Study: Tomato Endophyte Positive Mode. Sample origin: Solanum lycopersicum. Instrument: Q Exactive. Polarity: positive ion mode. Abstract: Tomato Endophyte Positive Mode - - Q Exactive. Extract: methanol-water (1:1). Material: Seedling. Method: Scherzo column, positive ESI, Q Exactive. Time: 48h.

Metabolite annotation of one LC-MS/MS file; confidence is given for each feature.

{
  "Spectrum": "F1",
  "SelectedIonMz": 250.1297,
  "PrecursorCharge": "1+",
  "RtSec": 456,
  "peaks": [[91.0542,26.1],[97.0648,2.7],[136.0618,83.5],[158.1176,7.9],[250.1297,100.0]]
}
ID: C11H16N5O2+; most likely C11H15N5O2 as [M+H]+. No structure assigned. Estimated probability 0.94.
Fragment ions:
  250.1297 = C11H16N5O2+ precursor
  136.0618 = C5H6N5+
  91.0542 = C7H7+

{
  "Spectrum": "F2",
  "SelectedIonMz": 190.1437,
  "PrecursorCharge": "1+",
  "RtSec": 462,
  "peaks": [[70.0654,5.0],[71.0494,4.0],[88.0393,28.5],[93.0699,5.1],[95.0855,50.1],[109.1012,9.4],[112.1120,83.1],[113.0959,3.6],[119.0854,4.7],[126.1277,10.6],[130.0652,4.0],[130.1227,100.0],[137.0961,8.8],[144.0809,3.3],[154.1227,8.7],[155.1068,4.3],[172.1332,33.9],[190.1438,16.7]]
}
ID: C9H20NO3+; most likely C9H19NO3 as [M+H]+. No structure assigned. Estimated probability 0.99.
Ranked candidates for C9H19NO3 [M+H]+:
  0.19 CCCCCC(O)C(N)CC(=O)O (in silico)
  0.03 CCCCC(O)CC(N)CC(=O)O (in silico)
  0.78 something else
Fragment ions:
  190.1438 = C9H20NO3+ precursor
  172.1332 = C9H18NO2+ (H2O lost)
  155.1068 = C9H15O2+ (H2O + NH3 lost)
  154.1227 = C9H16NO+ (2 H2O lost)
  137.0961 = C9H13O+ (2 H2O + NH3 lost)
  130.1227 = C7H16NO+ (C2H4O2 lost)
  126.1277 = C8H16N+ (CH2O2 + H2O lost)
  119.0854 = C9H11+ (H9NO3 lost)
  112.1120 = C7H14N+ (C2H6O3 lost)
  109.1012 = C8H13+ (CH7NO3 lost)
  95.0855 = C7H11+ (C2H9NO3 lost)
  93.0699 = C7H9+ (C2H11NO3 lost)
  88.0393 = C3H6NO2+
  71.0494 = C4H7O+
  70.0654 = C4H8N+

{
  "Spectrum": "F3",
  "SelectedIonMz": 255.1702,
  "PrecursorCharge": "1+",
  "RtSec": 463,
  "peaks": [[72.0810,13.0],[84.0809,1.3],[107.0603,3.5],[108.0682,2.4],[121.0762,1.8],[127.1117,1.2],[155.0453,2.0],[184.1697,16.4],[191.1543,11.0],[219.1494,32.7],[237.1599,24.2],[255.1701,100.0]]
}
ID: The ion is C13H23N2O3+. Estimated probability 0.98.
Ranked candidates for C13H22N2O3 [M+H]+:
  0.11 O=C(O)CCCCCCCCC(O)c1cnc[nH]1 (in silico)
  0.89 something else
Fragment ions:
  255.1701 = C13H23N2O3+ precursor
  237.1599 = C13H21N2O2+ (H2O lost)
  219.1494 = C13H19N2O+ (2 H2O lost)
  191.1543 = C12H19N2+ (CH2O2 + H2O lost)
  184.1697 = C11H22NO+ (C2HNO2 lost)
  155.0453 = C6H7N2O3+
  121.0762 = C7H9N2+
  107.0603 = C6H7N2+
  72.0810 = C4H10N+

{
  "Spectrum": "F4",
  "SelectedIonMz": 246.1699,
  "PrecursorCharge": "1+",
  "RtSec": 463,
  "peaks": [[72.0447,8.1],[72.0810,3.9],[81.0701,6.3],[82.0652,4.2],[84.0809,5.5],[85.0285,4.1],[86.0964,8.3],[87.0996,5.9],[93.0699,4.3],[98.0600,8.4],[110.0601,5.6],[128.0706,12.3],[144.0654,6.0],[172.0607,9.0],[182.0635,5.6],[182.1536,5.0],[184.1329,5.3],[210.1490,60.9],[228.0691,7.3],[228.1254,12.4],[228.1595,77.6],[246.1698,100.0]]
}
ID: The ion is C12H24NO4+. Estimated probability 0.98.
Fragment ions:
  246.1698 = C12H24NO4+ precursor
  228.1595 = C12H22NO3+ (H2O lost)
  210.1490 = C12H20NO2+ (2 H2O lost)
  184.1329 = C10H18NO2+ (C2H6O2 lost)
  182.1536 = C11H20NO+ (CH2O2 + H2O lost)
  144.0654 = C6H10NO3+
  128.0706 = C6H10NO2+
  110.0601 = C6H8NO+
  98.0600 = C5H8NO+
  93.0699 = C7H9+
  86.0964 = C5H12N+
  85.0285 = C4H5O2+
  84.0809 = C5H10N+
  82.0652 = C5H8N+
  81.0701 = C6H9+
  72.0810 = C4H10N+
  72.0447 = C3H6NO+

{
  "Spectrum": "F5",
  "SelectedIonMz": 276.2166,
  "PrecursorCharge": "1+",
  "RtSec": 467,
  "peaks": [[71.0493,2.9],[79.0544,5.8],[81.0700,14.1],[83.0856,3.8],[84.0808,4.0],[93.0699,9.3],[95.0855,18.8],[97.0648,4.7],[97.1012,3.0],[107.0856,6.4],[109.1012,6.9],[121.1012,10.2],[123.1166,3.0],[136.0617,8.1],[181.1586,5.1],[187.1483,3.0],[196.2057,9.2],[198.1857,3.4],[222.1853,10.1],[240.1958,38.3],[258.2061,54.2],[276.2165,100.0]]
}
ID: C14H30NO4+; most likely C14H29NO4 as [M+H]+. No structure assigned. Estimated probability 0.98.
Fragment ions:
  276.2165 = C14H30NO4+ precursor
  258.2061 = C14H28NO3+ (H2O lost)
  240.1958 = C14H26NO2+ (2 H2O lost)
  222.1853 = C14H24NO+ (3 H2O lost)
  198.1857 = C12H24NO+ (C2H6O3 lost)
  196.2057 = C13H26N+ (CH4O4 lost)
  187.1483 = C14H19+ (H11NO4 lost)
  181.1586 = C12H21O+ (C2H9NO3 lost)
  123.1166 = C9H15+
  121.1012 = C9H13+
  109.1012 = C8H13+
  107.0856 = C8H11+
  97.1012 = C7H13+
  97.0648 = C6H9O+
  95.0855 = C7H11+
  93.0699 = C7H9+
  84.0808 = C5H10N+
  83.0856 = C6H11+
  81.0700 = C6H9+
  79.0544 = C6H7+
  71.0493 = C4H7O+

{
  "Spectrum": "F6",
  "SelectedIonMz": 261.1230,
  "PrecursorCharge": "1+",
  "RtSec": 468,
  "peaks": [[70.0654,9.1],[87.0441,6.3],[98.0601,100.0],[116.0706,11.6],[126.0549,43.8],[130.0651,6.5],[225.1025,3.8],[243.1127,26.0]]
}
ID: The ion is C14H17N2O3+. Estimated probability 1.00.
Fragment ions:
  243.1127 = C14H15N2O2+ (H2O lost)
  130.0651 = C9H8N+
  126.0549 = C6H8NO2+
  116.0706 = C5H10NO2+
  98.0601 = C5H8NO+
  87.0441 = C4H7O2+
  70.0654 = C4H8N+

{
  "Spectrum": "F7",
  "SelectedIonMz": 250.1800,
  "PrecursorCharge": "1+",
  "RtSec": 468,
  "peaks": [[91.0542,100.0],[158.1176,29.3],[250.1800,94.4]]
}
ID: The ion is C15H24NO2+. Estimated probability 1.00.
Ranked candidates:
  0.09 C[N+](C)(CCCCCC(=O)O)Cc1ccccc1 as [M]+ (in silico)
  0.04 CCOC(=O)C[N+](CC)(CC)Cc1ccccc1 as [M]+ (in silico)
  0.04 1-phenylmethoxy-3-piperidin-1-ylpropan-2-ol, OC(COCc1ccccc1)CN1CCCCC1 as [M+H]+
  0.83 something else
Fragment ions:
  250.1800 = C15H24NO2+ precursor
  158.1176 = C8H16NO2+ (C7H8 lost)
  91.0542 = C7H7+

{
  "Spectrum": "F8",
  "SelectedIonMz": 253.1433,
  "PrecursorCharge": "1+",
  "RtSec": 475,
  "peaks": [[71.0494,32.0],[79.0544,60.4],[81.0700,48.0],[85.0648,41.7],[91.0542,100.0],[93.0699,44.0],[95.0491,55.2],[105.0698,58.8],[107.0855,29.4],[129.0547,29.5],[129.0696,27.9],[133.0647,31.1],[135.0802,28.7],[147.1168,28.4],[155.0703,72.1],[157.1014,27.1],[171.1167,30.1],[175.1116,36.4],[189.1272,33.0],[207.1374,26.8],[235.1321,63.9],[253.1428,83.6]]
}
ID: The ion is C14H21O4+. Estimated probability 1.00.
Ranked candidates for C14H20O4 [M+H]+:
  0.11 aspergillide C, CC1CCCC=CC2C=CC(O)C(CC(=O)O1)O2
  0.03 CC1CCCCC2C(=O)C=CC(O)C2CC(=O)O1
  0.86 something else
Fragment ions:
  253.1428 = C14H21O4+ precursor
  235.1321 = C14H19O3+ (H2O lost)
  207.1374 = C13H19O2+ (CH2O2 lost)
  189.1272 = C13H17O+ (CH2O2 + H2O lost)
  175.1116 = C12H15O+ (C2H6O3 lost)
  171.1167 = C13H15+ (CH6O4 lost)
  157.1014 = C12H13+ (C2H8O4 lost)
  155.0703 = C8H11O3+ (C6H10O lost)
  147.1168 = C11H15+
  135.0802 = C9H11O+
  133.0647 = C9H9O+
  129.0696 = C10H9+
  129.0547 = C6H9O3+
  107.0855 = C8H11+
  105.0698 = C8H9+
  95.0491 = C6H7O+
  93.0699 = C7H9+
  91.0542 = C7H7+
  85.0648 = C5H9O+
  81.0700 = C6H9+
  79.0544 = C6H7+
  71.0494 = C4H7O+

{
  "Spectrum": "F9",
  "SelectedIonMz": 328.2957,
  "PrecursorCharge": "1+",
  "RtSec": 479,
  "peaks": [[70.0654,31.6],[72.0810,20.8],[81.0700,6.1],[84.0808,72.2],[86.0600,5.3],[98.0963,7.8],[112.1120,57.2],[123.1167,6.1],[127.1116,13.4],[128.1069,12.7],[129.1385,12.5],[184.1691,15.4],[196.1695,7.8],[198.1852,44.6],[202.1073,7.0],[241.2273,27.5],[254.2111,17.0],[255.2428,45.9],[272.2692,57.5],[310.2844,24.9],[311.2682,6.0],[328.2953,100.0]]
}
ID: Tentative composition C18H38N3O2+. Estimated probability 0.87.
Fragment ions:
  328.2953 = C18H38N3O2+ precursor
  311.2682 = C18H35N2O2+ (NH3 lost)
  310.2844 = C18H36N3O+ (H2O lost)
  272.2692 = C15H34N3O+ (C3H4O lost)
  255.2428 = C15H31N2O+ (C3H7NO lost)
  254.2111 = C15H28NO2+ (C3H10N2 lost)
  241.2273 = C14H29N2O+ (C4H9NO lost)
  198.1852 = C12H24NO+
  196.1695 = C12H22NO+
  184.1691 = C11H22NO+
  129.1385 = C7H17N2+
  128.1069 = C7H14NO+
  127.1116 = C8H15O+
  123.1167 = C9H15+
  112.1120 = C7H14N+
  98.0963 = C6H12N+
  86.0600 = C4H8NO+
  84.0808 = C5H10N+
  81.0700 = C6H9+
  72.0810 = C4H10N+
  70.0654 = C4H8N+

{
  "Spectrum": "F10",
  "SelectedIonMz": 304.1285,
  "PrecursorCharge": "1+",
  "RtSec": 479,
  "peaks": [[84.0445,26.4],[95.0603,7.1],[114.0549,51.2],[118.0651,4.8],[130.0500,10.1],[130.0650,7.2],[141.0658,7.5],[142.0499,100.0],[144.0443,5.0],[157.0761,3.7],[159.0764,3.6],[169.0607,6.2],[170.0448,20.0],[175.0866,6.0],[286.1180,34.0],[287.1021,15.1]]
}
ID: C15H18N3O4+; most likely C15H17N3O4 as [M+H]+. No structure assigned. Estimated probability 0.93.
Ranked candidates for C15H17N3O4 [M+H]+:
  0.22 NC(=O)CCC(NCC(=O)c1c[nH]c2ccccc12)C(=O)O (in silico)
  0.78 something else
Fragment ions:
  287.1021 = C15H15N2O4+ (NH3 lost)
  286.1180 = C15H16N3O3+ (H2O lost)
  175.0866 = C10H11N2O+
  170.0448 = C7H8NO4+
  169.0607 = C7H9N2O3+
  144.0443 = C9H6NO+
  142.0499 = C6H8NO3+
  141.0658 = C6H9N2O2+
  130.0650 = C9H8N+
  130.0500 = C5H8NO3+
  118.0651 = C8H8N+
  114.0549 = C5H8NO2+
  95.0603 = C5H7N2+
  84.0445 = C4H6NO+

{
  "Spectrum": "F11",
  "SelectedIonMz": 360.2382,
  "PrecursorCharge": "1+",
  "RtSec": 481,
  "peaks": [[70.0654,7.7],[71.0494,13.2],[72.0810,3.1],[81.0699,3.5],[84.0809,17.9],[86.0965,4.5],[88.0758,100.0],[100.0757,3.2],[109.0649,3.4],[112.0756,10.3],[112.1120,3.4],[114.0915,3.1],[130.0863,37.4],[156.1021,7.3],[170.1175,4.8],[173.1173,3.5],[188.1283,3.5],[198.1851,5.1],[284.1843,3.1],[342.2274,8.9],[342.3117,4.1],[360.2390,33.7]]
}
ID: Tentative composition C18H34NO6+. Estimated probability 0.70.
Fragment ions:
  360.2390 = C18H34NO6+ precursor
  342.2274 = C18H32NO5+ (H2O lost)
  198.1851 = C12H24NO+
  170.1175 = C9H16NO2+
  156.1021 = C8H14NO2+
  130.0863 = C6H12NO2+
  112.0756 = C6H10NO+
  88.0758 = C4H10NO+
  86.0965 = C5H12N+
  84.0809 = C5H10N+
  71.0494 = C4H7O+
  70.0654 = C4H8N+

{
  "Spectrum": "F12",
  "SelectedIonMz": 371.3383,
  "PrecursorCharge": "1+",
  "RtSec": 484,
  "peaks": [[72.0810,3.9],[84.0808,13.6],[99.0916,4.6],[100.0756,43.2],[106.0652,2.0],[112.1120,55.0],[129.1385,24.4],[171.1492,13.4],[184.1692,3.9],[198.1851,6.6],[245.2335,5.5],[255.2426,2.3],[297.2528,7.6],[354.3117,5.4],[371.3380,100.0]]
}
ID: C20H43N4O2+; most likely C20H42N4O2 as [M+H]+. No structure assigned. Estimated probability 0.73.
Fragment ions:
  371.3380 = C20H43N4O2+ precursor
  354.3117 = C20H40N3O2+ (NH3 lost)
  297.2528 = C17H33N2O2+ (C3H10N2 lost)
  255.2426 = C15H31N2O+
  245.2335 = C12H29N4O+
  198.1851 = C12H24NO+
  184.1692 = C11H22NO+
  171.1492 = C9H19N2O+
  129.1385 = C7H17N2+
  112.1120 = C7H14N+
  100.0756 = C5H10NO+
  99.0916 = C5H11N2+
  84.0808 = C5H10N+
  72.0810 = C4H10N+

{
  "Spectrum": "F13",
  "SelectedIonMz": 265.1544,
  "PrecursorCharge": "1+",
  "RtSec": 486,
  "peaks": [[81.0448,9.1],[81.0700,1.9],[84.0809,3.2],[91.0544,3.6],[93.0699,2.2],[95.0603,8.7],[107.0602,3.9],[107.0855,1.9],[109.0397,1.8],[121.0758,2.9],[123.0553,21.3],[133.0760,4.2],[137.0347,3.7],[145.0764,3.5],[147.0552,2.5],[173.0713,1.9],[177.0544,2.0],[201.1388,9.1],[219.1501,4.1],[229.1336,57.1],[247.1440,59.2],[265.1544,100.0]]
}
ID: C14H21N2O3+; most likely C14H20N2O3 as [M+H]+. No structure assigned. Estimated probability 0.77.
Fragment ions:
  265.1544 = C14H21N2O3+ precursor
  247.1440 = C14H19N2O2+ (H2O lost)
  229.1336 = C14H17N2O+ (2 H2O lost)
  219.1501 = C13H19N2O+ (CH2O2 lost)
  201.1388 = C13H17N2+ (CH2O2 + H2O lost)
  147.0552 = C8H7N2O+
  145.0764 = C9H9N2+
  137.0347 = C6H5N2O2+
  133.0760 = C8H9N2+
  123.0553 = C6H7N2O+
  121.0758 = C7H9N2+
  107.0602 = C6H7N2+
  95.0603 = C5H7N2+
  91.0544 = C7H7+
  84.0809 = C5H10N+
  81.0448 = C4H5N2+

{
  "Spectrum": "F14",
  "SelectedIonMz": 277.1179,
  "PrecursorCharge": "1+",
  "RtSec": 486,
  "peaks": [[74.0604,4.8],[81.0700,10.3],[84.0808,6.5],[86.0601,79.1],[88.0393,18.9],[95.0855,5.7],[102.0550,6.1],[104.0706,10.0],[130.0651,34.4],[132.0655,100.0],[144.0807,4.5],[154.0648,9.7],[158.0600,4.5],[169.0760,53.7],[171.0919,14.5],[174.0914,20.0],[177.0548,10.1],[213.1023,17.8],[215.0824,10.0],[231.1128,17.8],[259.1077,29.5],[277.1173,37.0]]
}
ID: C14H17N2O4+; most likely C14H16N2O4 as [M+H]+. No structure assigned. Class: Carboxylic acids and derivatives. Estimated probability 0.98.
Fragment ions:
  277.1173 = C14H17N2O4+ precursor
  259.1077 = C14H15N2O3+ (H2O lost)
  231.1128 = C13H15N2O2+ (CH2O2 lost)
  215.0824 = C12H11N2O2+ (C2H6O2 lost)
  213.1023 = C13H13N2O+ (CH2O2 + H2O lost)
  177.0548 = C10H9O3+
  174.0914 = C11H12NO+
  171.0919 = C11H11N2+
  169.0760 = C11H9N2+
  158.0600 = C10H8NO+
  154.0648 = C11H8N+
  144.0807 = C10H10N+
  132.0655 = C5H10NO3+
  130.0651 = C9H8N+
  104.0706 = C4H10NO2+
  102.0550 = C4H8NO2+
  95.0855 = C7H11+
  88.0393 = C3H6NO2+
  86.0601 = C4H8NO+
  84.0808 = C5H10N+
  81.0700 = C6H9+
  74.0604 = C3H8NO+

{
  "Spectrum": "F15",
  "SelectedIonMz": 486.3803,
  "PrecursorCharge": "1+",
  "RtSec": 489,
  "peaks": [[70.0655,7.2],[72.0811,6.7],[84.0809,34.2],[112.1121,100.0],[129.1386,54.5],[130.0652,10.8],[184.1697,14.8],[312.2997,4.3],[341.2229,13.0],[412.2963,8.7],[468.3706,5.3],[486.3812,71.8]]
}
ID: C28H48N5O2+; most likely C28H47N5O2 as [M+H]+. No structure assigned. Class: Indoles and derivatives. Estimated probability 0.98.
Fragment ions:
  486.3812 = C28H48N5O2+ precursor
  468.3706 = C28H46N5O+ (H2O lost)
  412.2963 = C25H38N3O2+ (C3H10N2 lost)
  341.2229 = C21H29N2O2+
  312.2997 = C18H38N3O+
  184.1697 = C11H22NO+
  130.0652 = C9H8N+
  129.1386 = C7H17N2+
  112.1121 = C7H14N+
  84.0809 = C5H10N+
  72.0811 = C4H10N+
  70.0655 = C4H8N+

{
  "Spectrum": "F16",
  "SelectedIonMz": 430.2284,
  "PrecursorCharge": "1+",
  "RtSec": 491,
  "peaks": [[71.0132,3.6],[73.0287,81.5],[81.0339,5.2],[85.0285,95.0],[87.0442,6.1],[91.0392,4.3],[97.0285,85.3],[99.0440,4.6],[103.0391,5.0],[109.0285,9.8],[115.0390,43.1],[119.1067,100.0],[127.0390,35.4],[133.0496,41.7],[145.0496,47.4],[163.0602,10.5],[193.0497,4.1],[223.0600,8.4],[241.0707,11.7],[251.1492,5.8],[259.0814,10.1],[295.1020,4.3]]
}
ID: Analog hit: 3-Hexenylvicianoside | CCC=CCCOC1OC(COC2OCC(O)C(O)C2O)C(O)C(O)C1O | [M+NH4]+ | delta +18.0106 | +H2O. That gives C17H36NO11+. The link is tentative.
Fragment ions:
  251.1492 = C11H23O6+
  223.0600 = C11H11O5+
  193.0497 = C10H9O4+
  163.0602 = C6H11O5+
  145.0496 = C6H9O4+
  133.0496 = C5H9O4+
  127.0390 = C6H7O3+
  119.1067 = C6H15O2+
  115.0390 = C5H7O3+
  109.0285 = C6H5O2+
  103.0391 = C4H7O3+
  99.0440 = C5H7O2+
  97.0285 = C5H5O2+
  91.0392 = C3H7O3+
  87.0442 = C4H7O2+
  85.0285 = C4H5O2+
  73.0287 = C3H5O2+

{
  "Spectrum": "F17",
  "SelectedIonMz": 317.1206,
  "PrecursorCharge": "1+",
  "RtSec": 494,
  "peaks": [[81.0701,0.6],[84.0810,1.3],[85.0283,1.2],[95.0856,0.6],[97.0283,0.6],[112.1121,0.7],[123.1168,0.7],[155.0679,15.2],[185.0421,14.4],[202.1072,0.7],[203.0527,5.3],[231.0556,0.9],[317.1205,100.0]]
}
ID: C12H22NaO8+; most likely C12H22O8 as [M+Na]+. No structure assigned. Estimated probability 0.99.
Fragment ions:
  317.1205 = C12H22NaO8+ precursor
  203.0527 = C6H12NaO6+
  185.0421 = C6H10NaO5+
  155.0679 = C6H12NaO3+
  123.1168 = C9H15+
  95.0856 = C7H11+
  85.0283 = C4H5O2+

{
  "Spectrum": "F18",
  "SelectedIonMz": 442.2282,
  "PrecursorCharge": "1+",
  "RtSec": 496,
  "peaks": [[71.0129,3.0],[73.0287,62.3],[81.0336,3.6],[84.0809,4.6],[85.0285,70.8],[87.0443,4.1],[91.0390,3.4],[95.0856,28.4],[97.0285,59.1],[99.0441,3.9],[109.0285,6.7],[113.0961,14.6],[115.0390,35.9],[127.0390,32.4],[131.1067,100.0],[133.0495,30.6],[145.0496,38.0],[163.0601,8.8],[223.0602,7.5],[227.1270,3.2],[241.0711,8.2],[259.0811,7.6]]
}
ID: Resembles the [M+NH4]+ spectrum of 3-Hexenylvicianoside (CCC=CCCOC1OC(COC2OCC(O)C(O)C2O)C(O)C(O)C1O, m/z 412.2177); the precursor differs by +CH2O. Ion C18H36NO11+, neutral C18H32O11. The formula is firmer than the structure.
Fragment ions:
  241.0711 = C11H13O6+
  227.1270 = C12H19O4+
  223.0602 = C11H11O5+
  163.0601 = C6H11O5+
  145.0496 = C6H9O4+
  133.0495 = C5H9O4+
  131.1067 = C7H15O2+
  127.0390 = C6H7O3+
  115.0390 = C5H7O3+
  113.0961 = C7H13O+
  109.0285 = C6H5O2+
  99.0441 = C5H7O2+
  97.0285 = C5H5O2+
  91.0390 = C3H7O3+
  87.0443 = C4H7O2+
  85.0285 = C4H5O2+
  73.0287 = C3H5O2+

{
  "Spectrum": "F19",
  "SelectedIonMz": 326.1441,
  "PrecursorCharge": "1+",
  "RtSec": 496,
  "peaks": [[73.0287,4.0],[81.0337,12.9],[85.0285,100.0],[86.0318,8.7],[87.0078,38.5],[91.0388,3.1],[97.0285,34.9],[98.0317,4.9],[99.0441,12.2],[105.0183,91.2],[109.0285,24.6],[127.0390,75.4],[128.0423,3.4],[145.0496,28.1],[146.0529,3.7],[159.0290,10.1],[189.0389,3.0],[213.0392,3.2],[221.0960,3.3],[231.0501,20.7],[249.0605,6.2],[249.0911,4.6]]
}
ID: C12H24NO9+; most likely C12H20O9 as [M+NH4]+. No structure assigned. Estimated probability 0.99.
Ranked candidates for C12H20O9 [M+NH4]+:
  0.15 CC(C)OC1OC(COC(=O)CC(=O)O)C(O)C(O)C1O (in silico)
  0.07 CCCOC1OC(COC(=O)CC(=O)O)C(O)C(O)C1O (in silico)
  0.78 something else
Fragment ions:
  249.0605 = C9H13O8+ (C3H11NO lost)
  231.0501 = C9H11O7+ (C3H13NO2 lost)
  159.0290 = C6H7O5+
  145.0496 = C6H9O4+
  127.0390 = C6H7O3+
  109.0285 = C6H5O2+
  105.0183 = C3H5O4+
  99.0441 = C5H7O2+
  97.0285 = C5H5O2+
  87.0078 = C3H3O3+
  85.0285 = C4H5O2+
  81.0337 = C5H5O+

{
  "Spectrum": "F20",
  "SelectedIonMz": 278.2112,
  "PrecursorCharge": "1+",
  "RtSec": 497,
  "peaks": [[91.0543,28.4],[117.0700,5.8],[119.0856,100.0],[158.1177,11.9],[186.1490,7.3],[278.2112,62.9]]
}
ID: The ion is C17H28NO2+. Estimated probability 0.99.
Fragment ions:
  278.2112 = C17H28NO2+ precursor
  186.1490 = C10H20NO2+ (C7H8 lost)
  158.1177 = C8H16NO2+
  119.0856 = C9H11+
  117.0700 = C9H9+
  91.0543 = C7H7+

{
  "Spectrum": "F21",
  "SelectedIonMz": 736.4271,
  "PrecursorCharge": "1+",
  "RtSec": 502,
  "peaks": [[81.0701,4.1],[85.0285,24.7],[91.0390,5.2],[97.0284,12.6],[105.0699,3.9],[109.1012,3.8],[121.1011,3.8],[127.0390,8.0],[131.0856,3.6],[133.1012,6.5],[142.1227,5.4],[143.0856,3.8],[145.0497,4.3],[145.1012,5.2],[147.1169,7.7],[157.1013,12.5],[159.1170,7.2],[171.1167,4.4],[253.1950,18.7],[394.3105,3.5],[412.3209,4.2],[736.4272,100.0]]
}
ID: The ion is C39H62NO12+. Class: Steroids and steroid derivatives. Estimated probability 0.94.
Fragment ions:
  736.4272 = C39H62NO12+ precursor
  412.3209 = C27H42NO2+
  394.3105 = C27H40NO+
  253.1950 = C19H25+
  171.1167 = C13H15+
  159.1170 = C12H15+
  157.1013 = C12H13+
  147.1169 = C11H15+
  145.1012 = C11H13+
  145.0497 = C6H9O4+
  143.0856 = C11H11+
  142.1227 = C8H16NO+
  133.1012 = C10H13+
  131.0856 = C10H11+
  127.0390 = C6H7O3+
  121.1011 = C9H13+
  109.1012 = C8H13+
  105.0699 = C8H9+
  97.0284 = C5H5O2+
  91.0390 = C3H7O3+
  85.0285 = C4H5O2+
  81.0701 = C6H9+

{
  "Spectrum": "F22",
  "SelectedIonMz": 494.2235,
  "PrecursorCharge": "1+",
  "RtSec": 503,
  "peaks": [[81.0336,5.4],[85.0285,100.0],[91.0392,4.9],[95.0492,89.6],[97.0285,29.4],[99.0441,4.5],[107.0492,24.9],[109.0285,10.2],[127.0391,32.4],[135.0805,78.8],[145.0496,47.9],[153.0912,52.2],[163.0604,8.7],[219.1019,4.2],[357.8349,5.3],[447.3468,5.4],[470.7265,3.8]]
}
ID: C21H36NO12+; most likely C21H32O12 as [M+NH4]+. No structure assigned. Estimated probability 1.00.
Fragment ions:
  219.1019 = C13H15O3+
  163.0604 = C6H11O5+
  153.0912 = C9H13O2+
  145.0496 = C6H9O4+
  135.0805 = C9H11O+
  127.0391 = C6H7O3+
  109.0285 = C6H5O2+
  107.0492 = C7H7O+
  99.0441 = C5H7O2+
  97.0285 = C5H5O2+
  95.0492 = C6H7O+
  91.0392 = C3H7O3+
  85.0285 = C4H5O2+
  81.0336 = C5H5O+

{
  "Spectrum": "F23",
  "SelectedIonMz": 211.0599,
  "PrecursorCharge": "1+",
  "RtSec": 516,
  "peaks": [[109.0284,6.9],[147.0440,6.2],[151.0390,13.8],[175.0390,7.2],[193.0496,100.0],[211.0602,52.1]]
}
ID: Formula C10H10O5, ion [M+H]+. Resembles 2,4-diacetylphloroglucinol (c1(C(C)=O)c(O)cc(O)c(C(C)=O)c1O) but not peak for peak; possibly an isomer.
Fragment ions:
  211.0602 = C10H11O5+ precursor
  193.0496 = C10H9O4+ (H2O lost)
  175.0390 = C10H7O3+ (2 H2O lost)
  151.0390 = C8H7O3+ (C2H4O2 lost)
  147.0440 = C9H7O2+ (CH2O2 + H2O lost)
  109.0284 = C6H5O2+

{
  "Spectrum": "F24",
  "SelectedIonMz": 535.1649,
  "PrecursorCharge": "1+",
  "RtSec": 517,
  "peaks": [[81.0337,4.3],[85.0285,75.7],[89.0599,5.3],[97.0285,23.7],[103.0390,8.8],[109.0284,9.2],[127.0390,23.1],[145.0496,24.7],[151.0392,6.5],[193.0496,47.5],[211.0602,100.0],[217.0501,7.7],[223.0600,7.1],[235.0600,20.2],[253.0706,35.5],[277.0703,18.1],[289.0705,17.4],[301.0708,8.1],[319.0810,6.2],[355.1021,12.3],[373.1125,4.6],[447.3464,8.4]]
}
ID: The ion is C22H31O15+. Estimated probability 0.98.
Fragment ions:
  373.1125 = C16H21O10+
  355.1021 = C16H19O9+
  289.0705 = C15H13O6+
  277.0703 = C14H13O6+
  253.0706 = C12H13O6+
  235.0600 = C12H11O5+
  223.0600 = C11H11O5+
  217.0501 = C12H9O4+
  211.0602 = C10H11O5+
  193.0496 = C10H9O4+
  151.0392 = C8H7O3+
  145.0496 = C6H9O4+
  127.0390 = C6H7O3+
  109.0284 = C6H5O2+
  103.0390 = C4H7O3+
  97.0285 = C5H5O2+
  89.0599 = C4H9O2+
  85.0285 = C4H5O2+
  81.0337 = C5H5O+

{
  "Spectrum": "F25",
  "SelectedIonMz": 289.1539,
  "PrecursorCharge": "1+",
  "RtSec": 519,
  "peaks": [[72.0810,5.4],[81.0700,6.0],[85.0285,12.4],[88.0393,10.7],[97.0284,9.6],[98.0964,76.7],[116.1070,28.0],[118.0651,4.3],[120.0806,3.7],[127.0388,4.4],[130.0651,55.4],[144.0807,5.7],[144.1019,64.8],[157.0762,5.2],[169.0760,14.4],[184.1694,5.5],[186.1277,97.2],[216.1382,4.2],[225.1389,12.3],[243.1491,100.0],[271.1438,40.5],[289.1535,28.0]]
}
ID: C16H21N2O3+; most likely C16H20N2O3 as [M+H]+. No structure assigned. Estimated probability 0.98.
Ranked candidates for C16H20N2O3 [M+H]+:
  0.15 CCC(C)C(NCC(=O)c1c[nH]c2ccccc12)C(=O)O (in silico)
  0.85 something else
Fragment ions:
  289.1535 = C16H21N2O3+ precursor
  271.1438 = C16H19N2O2+ (H2O lost)
  243.1491 = C15H19N2O+ (CH2O2 lost)
  225.1389 = C15H17N2+ (CH2O2 + H2O lost)
  216.1382 = C14H18NO+ (C2H3NO2 lost)
  186.1277 = C13H16N+
  169.0760 = C11H9N2+
  157.0762 = C10H9N2+
  144.1019 = C7H14NO2+
  144.0807 = C10H10N+
  130.0651 = C9H8N+
  127.0388 = C6H7O3+
  118.0651 = C8H8N+
  116.1070 = C6H14NO+
  98.0964 = C6H12N+
  97.0284 = C5H5O2+
  88.0393 = C3H6NO2+
  85.0285 = C4H5O2+
  81.0700 = C6H9+
  72.0810 = C4H10N+
